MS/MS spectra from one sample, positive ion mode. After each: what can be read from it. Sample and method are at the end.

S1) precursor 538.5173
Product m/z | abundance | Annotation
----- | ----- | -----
283.2829 | 34 | 
282.2787 | 152 | C18H36NO+
265.2719 | 213 | 
264.2670 | 1000 | C18H34N+
252.2685 | 123 | C17H34N+
Call: Cer 18:1;O2/16:0, C34H67NO3, [M+H]+; ceramide by its class-specific fragments. Observed at 563 s.

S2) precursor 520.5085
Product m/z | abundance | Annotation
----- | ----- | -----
283.2881 | 29 | 
282.2777 | 178 | C18H36NO+
266.2647 | 22 | 
265.2684 | 194 | 
264.2685 | 1000 | C18H34N+
252.2699 | 126 | C17H34N+
Call: Fragments are those of a ceramide. Mass fits Cer 18:1;O2/16:0, C34H67NO3, as [M+H-H2O]+. Double-bond positions are not determined. Observed at 564 s.

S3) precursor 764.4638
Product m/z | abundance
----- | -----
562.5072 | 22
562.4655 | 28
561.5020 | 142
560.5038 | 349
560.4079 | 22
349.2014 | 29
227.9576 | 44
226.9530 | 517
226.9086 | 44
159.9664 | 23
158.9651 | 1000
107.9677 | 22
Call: Unassigned. Observed at 565 s.

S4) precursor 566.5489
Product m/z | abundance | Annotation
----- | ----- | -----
548.5338 | 25 | 
283.2831 | 48 | 
282.2785 | 182 | C18H36NO+
266.2716 | 26 | 
265.2716 | 146 | 
264.2676 | 1000 | C18H34N+
252.2665 | 87 | 
226.9517 | 225 | 
158.9642 | 90 | 
Call: Lipid: Cer 18:1;O2/18:0 (C36H71NO3, [M+H]+). Double-bond positions are not determined. Observed at 594 s.

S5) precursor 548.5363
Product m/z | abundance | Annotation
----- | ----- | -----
361.0014 | 58 | 
298.3385 | 125 | 
295.0222 | 59 | 
283.2853 | 57 | 
282.2833 | 130 | 
265.2698 | 376 | 
264.2687 | 1000 | C18H34N+
264.1825 | 58 | 
253.2734 | 120 | 
252.2713 | 211 | 
216.9203 | 204 | 
132.9956 | 66 | 
107.9707 | 68 | 
95.0872 | 97 | 
Call: Cer 18:1;O2/18:0, C36H71NO3, [M+H-H2O]+; ceramide by its class-specific fragments. Observed at 597 s.

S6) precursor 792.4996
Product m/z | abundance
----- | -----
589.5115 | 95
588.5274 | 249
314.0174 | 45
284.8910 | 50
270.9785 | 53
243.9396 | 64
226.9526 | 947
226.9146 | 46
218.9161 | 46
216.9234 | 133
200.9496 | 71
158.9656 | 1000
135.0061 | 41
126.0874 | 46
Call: Unassigned. Observed at 597 s.

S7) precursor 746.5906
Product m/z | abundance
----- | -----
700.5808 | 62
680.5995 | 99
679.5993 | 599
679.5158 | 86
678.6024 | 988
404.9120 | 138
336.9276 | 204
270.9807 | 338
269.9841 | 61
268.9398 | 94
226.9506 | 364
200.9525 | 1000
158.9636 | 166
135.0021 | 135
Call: No confident match or formula. Observed at 629 s.

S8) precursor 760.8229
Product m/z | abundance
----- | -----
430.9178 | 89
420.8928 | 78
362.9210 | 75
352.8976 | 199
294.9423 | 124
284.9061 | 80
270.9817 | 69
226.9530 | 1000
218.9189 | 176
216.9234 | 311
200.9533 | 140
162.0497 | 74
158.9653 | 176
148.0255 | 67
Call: No annotation. Observed at 643 s.

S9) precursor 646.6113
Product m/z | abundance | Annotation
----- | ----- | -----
643.5786 | 63 | 
643.4257 | 38 | 
344.2654 | 38 | 
282.2781 | 255 | C18H36NO+
265.2650 | 94 | 
264.2696 | 1000 | C18H34N+
264.1605 | 46 | 
252.2676 | 95 | C17H34N+
226.9566 | 115 | 
216.9226 | 46 | 
189.1572 | 44 | 
172.0267 | 53 | 
165.1324 | 41 | 
135.0101 | 76 | 
Call: Cer 18:1;O2/24:2, C42H79NO3, [M+H]+; ceramide by its class-specific fragments. Double-bond positions are not determined. Observed at 644 s.

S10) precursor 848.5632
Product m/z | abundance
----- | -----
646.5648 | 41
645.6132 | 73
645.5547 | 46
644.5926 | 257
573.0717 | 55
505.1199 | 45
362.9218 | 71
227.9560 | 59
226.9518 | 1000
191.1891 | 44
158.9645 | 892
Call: Unassigned. Observed at 695 s.

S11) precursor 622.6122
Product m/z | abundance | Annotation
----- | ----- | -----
539.9979 | 119 | 
478.0068 | 36 | 
477.9702 | 46 | 
455.9825 | 38 | 
340.3531 | 39 | 
283.2867 | 89 | 
282.2793 | 169 | C18H36NO+
265.2681 | 219 | 
264.2663 | 1000 | 
264.1755 | 35 | 
252.2669 | 106 | 
226.9496 | 62 | 
216.9167 | 38 | 
158.9670 | 50 | 
Call: Head-group and chain ions give ceramide: Cer 18:1;O2/22:0, C40H79NO3, [M+H]+. Double-bond positions are not determined. Observed at 695 s.

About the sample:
Source given for the study: animalia
MS platform: maXis
Preparation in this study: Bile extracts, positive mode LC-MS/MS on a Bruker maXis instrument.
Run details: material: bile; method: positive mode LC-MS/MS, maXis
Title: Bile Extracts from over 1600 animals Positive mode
Tags: Bile Acids, Animals, Bile Salts
MassIVE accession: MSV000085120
